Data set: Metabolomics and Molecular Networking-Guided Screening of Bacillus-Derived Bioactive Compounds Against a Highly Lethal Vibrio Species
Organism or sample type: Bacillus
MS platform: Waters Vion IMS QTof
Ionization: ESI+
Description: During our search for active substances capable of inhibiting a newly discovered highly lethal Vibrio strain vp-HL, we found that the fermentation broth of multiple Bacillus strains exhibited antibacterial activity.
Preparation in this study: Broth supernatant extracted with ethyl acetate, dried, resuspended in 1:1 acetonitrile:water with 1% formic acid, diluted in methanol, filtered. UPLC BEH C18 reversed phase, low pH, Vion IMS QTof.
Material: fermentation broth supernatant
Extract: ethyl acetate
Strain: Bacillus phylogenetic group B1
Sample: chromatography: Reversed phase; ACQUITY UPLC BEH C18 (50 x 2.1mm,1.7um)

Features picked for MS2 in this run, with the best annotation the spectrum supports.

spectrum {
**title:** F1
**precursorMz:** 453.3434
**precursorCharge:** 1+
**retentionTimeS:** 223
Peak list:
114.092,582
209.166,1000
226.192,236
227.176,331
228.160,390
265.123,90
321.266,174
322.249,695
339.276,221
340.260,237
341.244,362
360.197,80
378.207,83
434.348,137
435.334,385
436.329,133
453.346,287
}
Assigned ions: 435.334 C24H43N4O3+, 341.244 C18H33N2O4+, 322.249 C18H32N3O2+, 228.160 C12H22NO3+, 209.166 C12H21N2O+, 114.092 C6H12NO+. The ion is C24H45N4O4+. Likely class: Lactams. Confidence 0.99.

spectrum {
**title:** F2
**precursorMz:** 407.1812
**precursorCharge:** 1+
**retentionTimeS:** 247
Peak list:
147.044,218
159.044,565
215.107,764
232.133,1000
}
The ion is C20H27N2O7+. This ion alone may not settle the call. Confidence 0.96.

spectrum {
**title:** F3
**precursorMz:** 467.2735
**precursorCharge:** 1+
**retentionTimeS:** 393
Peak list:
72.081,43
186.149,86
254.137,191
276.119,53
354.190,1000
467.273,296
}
Main product ions: 254.137 C11H21NNaO4+, 186.149 C10H20NO2+, 72.081 C4H10N+. Likely formula C22H40N2O7 ([M+Na]+, ion C22H40N2NaO7+). Confidence 0.98.

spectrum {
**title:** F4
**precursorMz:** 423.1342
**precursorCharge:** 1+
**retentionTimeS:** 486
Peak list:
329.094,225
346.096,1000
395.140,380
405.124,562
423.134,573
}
Fragments: 405.124 C26H17N2O3+, 395.140 C25H19N2O3+, 329.094 C20H13N2O3+. Likely formula C26H18N2O4 ([M+H]+, ion C26H19N2O4+). Confidence 0.97.
Chance of each structure for C26H18N2O4 [M+H]+: 1,5-dianilino-4,8-dihydroxyanthracene-9,10-dione, O=C1c2c(O)ccc(Nc3ccccc3)c2C(=O)c2c(O)ccc(Nc3ccccc3)c21: 16%; 1,4-dianilino-5,8-dihydroxyanthracene-9,10-dione, O=C1c2c(O)ccc(O)c2C(=O)c2c(Nc3ccccc3)ccc(Nc3ccccc3)c21: 9%; 1,8-dianilino-4,5-dihydroxyanthracene-9,10-dione, O=C1c2c(O)ccc(Nc3ccccc3)c2C(=O)c2c(Nc3ccccc3)ccc(O)c21: 7%; 1,4-diamino-2,3-diphenoxyanthracene-9,10-dione, Nc1c(Oc2ccccc2)c(Oc2ccccc2)c(N)c2c1C(=O)c1ccccc1C2=O: 7%; other: 61%

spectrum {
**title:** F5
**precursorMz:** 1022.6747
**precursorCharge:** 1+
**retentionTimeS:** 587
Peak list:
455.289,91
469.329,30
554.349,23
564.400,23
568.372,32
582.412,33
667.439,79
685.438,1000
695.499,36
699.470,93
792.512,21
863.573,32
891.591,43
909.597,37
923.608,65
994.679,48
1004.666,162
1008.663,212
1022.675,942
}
Peaks explained: 1008.663 C51H90N7O13+, 1004.666 C52H90N7O12+, 994.679 C51H92N7O12+, 923.608 C47H83N6O12+. Surfactin B, CC(C)CCCCCCCCC1CC(=O)NC(CCC(=O)O)C(=O)NC(CC(C)C)C(=O)NC(CC(C)C)C(=O)NC(C(C)C)C(=O)NC(CC(=O)O)C(=O)NC(CC(C)C)C(=O)NC(CC(C)C)C(=O)O1 or a close isomer (C52H91N7O13, [M+H]+). Confidence 0.91.

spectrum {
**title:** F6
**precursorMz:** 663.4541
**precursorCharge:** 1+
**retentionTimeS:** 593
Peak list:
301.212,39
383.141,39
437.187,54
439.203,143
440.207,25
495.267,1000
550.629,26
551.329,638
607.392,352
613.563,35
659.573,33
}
Assigned ions: 607.392 C38H56O4P+, 551.329 C34H48O4P+, 495.267 C30H40O4P+, 439.203 C26H32O4P+. Tris(2,4-di-tert-butylphenyl)phosphate, C42H63O4P, [M+H]+, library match (level 2). SMILES CC(C)(C)c1ccc(OP(=O)(Oc2ccc(C(C)(C)C)cc2C(C)(C)C)Oc2ccc(C(C)(C)C)cc2C(C)(C)C)c(C(C)(C)C)c1

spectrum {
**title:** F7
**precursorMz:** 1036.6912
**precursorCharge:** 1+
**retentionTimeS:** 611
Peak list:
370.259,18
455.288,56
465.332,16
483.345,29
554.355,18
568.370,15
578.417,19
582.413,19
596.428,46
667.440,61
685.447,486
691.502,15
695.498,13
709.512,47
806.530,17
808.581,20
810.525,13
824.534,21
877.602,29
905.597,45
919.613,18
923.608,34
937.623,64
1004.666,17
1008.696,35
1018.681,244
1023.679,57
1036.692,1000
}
The ion is C53H94N7O13+. Confidence 1.00.
